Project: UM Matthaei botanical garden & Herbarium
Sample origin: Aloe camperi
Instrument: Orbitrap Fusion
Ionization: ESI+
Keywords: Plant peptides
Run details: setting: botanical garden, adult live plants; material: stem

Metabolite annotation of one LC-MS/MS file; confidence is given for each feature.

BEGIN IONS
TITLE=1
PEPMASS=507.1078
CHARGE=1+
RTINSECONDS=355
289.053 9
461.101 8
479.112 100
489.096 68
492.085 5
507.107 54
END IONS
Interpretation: Ion C30H19O8+, likely [M+H]+ of C30H18O8; structure open. (p = 0.97).
Structure candidates for C30H18O8 [M+H]+, most likely first: CC1=CC(=O)c2c(c(-c3ccc4c(c3O)C(=O)c3c(O)cc(C)cc3C4=O)c3cccc(O)c3c2O)C1=O (0.13); Cassiamin C, Cc1cc2c(c(O)c1-c1c(C)cc3c(c1O)C(=O)c1c(O)cccc1C3=O)C(=O)c1c(O)cccc1C2=O (0.04); something else (0.83)
Peaks: 461.101 C29H17O6+ (CH2O2 lost); 479.112 C29H19O7+ (CO lost); 489.096 C30H17O7+ (H2O lost); 507.107 C30H19O8+ (precursor)

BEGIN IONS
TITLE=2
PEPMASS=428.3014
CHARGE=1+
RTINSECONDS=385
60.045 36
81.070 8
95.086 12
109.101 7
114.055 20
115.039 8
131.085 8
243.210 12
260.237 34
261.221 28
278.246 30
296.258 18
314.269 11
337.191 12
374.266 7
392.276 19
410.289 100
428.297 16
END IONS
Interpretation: The ion is C23H42NO6+. (p = 0.97).
Peaks: 60.045 C2H6NO+; 81.070 C6H9+; 95.086 C7H11+; 109.101 C8H13+; 114.055 C5H8NO2+; 115.039 C5H7O3+; 131.085 C10H11+; 260.237 C18H30N+; 261.221 C18H29O+; 296.258 C18H34NO2+; 314.269 C18H36NO3+; 410.289 C23H40NO5+ (H2O lost); 428.297 C23H42NO6+ (precursor)

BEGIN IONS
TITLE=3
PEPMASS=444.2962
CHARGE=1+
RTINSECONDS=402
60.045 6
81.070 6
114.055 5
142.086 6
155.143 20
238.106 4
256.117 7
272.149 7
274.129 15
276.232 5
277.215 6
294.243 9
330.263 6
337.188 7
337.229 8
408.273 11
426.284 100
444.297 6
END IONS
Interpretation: Ion formula probably C23H42NO7+. (p = 0.81).
Peaks: 60.045 C2H6NO+; 81.070 C6H9+; 114.055 C5H8NO2+; 142.086 C7H12NO2+; 155.143 C10H19O+; 256.117 C12H18NO5+; 272.149 C13H22NO5+; 274.129 C12H20NO6+; 276.232 C18H30NO+; 294.243 C18H32NO2+; 330.263 C18H36NO4+; 408.273 C23H38NO5+ (2 H2O lost); 426.284 C23H40NO6+ (H2O lost); 444.297 C23H42NO7+ (precursor)

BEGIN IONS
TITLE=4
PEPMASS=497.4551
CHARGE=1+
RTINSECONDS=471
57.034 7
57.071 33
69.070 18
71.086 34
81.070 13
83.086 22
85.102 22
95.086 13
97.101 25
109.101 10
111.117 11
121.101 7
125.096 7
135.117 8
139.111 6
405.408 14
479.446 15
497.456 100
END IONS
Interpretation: The ion is C31H61O4+. (p = 0.98).
Peaks: 57.034 C3H5O+; 57.071 C4H9+; 69.070 C5H9+; 71.086 C5H11+; 81.070 C6H9+; 83.086 C6H11+; 85.102 C6H13+; 95.086 C7H11+; 97.101 C7H13+; 109.101 C8H13+; 111.117 C8H15+; 121.101 C9H13+; 125.096 C8H13O+; 135.117 C10H15+; 139.111 C9H15O+; 405.408 C28H53O+ (C3H8O3 lost); 479.446 C31H59O3+ (H2O lost); 497.456 C31H61O4+ (precursor)

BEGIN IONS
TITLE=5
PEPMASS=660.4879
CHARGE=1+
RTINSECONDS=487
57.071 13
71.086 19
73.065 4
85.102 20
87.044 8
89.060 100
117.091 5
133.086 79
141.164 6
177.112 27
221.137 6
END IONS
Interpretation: Ion C32H70NO12+, likely [M+NH4]+ of C32H66O12; structure open. Class: Organooxygen compounds. (p = 0.99).
Structure candidates for C32H66O12 [M+NH4]+, most likely first: CCCCCCCCCCOCCOCCOCCOCCOCCOCCOCCOCCOCCOCCOCCO (0.55); something else (0.45)
Peaks: 57.071 C4H9+; 71.086 C5H11+; 73.065 C4H9O+; 85.102 C6H13+; 87.044 C4H7O2+; 89.060 C4H9O2+; 117.091 C6H13O2+; 133.086 C6H13O3+; 141.164 C10H21+; 177.112 C8H17O4+

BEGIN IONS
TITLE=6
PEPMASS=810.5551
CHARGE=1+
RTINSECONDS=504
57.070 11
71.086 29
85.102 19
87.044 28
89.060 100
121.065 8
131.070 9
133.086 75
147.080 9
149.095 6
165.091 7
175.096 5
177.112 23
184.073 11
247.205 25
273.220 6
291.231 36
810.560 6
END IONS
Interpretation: Ion C41H80NO14+, likely [M+NH4]+ of C41H76O14; structure open. Class: Phenol ethers. (p = 0.93).
Structure candidates for C41H76O14 [M+NH4]+, most likely first: CCCCCCCCCc1ccc(OCCOCCOCCOCCOCCOCCOCCOCCOCCOCCOCCOCCOCCO)cc1 (0.46); CCCCCCC(C)(C)c1ccc(OCCOCCOCCOCCOCCOCCOCCOCCOCCOCCOCCOCCOCCO)cc1 (0.07); CCC(C)CCC(CC)c1ccc(OCCOCCOCCOCCOCCOCCOCCOCCOCCOCCOCCOCCOCCO)cc1 (0.05); CCCCCC(C)(CC)c1ccc(OCCOCCOCCOCCOCCOCCOCCOCCOCCOCCOCCOCCOCCO)cc1 (0.04); something else (0.38)
Peaks: 57.070 C4H9+; 71.086 C5H11+; 85.102 C6H13+; 87.044 C4H7O2+; 89.060 C4H9O2+; 121.065 C8H9O+; 131.070 C6H11O3+; 133.086 C6H13O3+; 147.080 C10H11O+; 149.095 C10H13O+; 165.091 C10H13O2+; 175.096 C8H15O4+; 177.112 C8H17O4+; 184.073 C9H12O4+•; 247.205 C17H27O+; 273.220 C19H29O+; 291.231 C19H31O2+; 810.560 C41H80NO14+ (precursor)
